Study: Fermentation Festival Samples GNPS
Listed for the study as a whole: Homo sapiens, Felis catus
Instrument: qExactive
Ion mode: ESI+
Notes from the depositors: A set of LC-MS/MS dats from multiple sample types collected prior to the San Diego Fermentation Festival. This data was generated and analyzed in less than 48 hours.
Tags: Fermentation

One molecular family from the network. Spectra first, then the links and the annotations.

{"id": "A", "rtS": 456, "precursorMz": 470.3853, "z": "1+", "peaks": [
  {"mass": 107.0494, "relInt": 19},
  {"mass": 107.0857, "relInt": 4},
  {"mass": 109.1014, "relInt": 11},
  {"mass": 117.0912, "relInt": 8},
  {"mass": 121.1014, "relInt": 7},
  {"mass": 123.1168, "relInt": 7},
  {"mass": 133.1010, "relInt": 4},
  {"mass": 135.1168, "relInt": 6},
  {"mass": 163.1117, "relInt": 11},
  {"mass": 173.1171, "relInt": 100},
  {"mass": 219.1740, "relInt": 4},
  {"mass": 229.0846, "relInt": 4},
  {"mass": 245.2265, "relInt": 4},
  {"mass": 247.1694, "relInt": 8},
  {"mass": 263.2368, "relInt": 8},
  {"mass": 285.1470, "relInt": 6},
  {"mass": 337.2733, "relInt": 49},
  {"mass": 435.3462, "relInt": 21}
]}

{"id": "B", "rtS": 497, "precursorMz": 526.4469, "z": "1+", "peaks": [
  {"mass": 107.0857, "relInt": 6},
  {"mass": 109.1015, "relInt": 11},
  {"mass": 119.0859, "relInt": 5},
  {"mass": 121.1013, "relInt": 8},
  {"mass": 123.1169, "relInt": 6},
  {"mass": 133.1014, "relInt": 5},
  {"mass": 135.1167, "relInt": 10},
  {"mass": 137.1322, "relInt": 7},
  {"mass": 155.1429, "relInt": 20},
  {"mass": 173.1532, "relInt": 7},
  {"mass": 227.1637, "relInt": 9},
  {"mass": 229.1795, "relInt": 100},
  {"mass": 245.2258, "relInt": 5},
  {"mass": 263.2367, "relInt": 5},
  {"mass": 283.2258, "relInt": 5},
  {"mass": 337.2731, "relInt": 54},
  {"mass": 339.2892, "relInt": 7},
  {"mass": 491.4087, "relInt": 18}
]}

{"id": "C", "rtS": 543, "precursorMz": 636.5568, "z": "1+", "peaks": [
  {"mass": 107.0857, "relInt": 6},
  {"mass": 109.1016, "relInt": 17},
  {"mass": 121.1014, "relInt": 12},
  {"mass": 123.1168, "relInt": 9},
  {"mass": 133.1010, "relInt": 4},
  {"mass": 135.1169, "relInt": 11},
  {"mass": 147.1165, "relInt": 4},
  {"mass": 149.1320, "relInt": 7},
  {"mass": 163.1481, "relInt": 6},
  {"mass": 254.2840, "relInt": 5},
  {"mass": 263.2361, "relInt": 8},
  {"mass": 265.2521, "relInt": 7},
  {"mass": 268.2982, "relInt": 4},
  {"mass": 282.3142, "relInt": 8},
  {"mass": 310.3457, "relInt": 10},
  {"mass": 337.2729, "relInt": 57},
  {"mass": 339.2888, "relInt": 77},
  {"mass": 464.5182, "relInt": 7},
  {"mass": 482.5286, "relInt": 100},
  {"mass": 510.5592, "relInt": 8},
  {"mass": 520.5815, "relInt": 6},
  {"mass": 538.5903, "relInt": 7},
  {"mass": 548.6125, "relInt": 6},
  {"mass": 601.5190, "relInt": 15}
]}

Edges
B vs A: delta m/z 56.0616, +C4H8
C vs B: delta m/z 110.1099, +C8H14

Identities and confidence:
B: Head-group and chain ions give diacylglycerol: DG 10:0_18:2, C31H56O5, [M+NH4]+.
A: Fragments are those of a diacylglycerol. Mass fits DG 6:0_18:2, C27H48O5, as [M+NH4]+. Double-bond positions are not determined.
C: Precursor ion composition C39H74NO5+; no structure assigned.
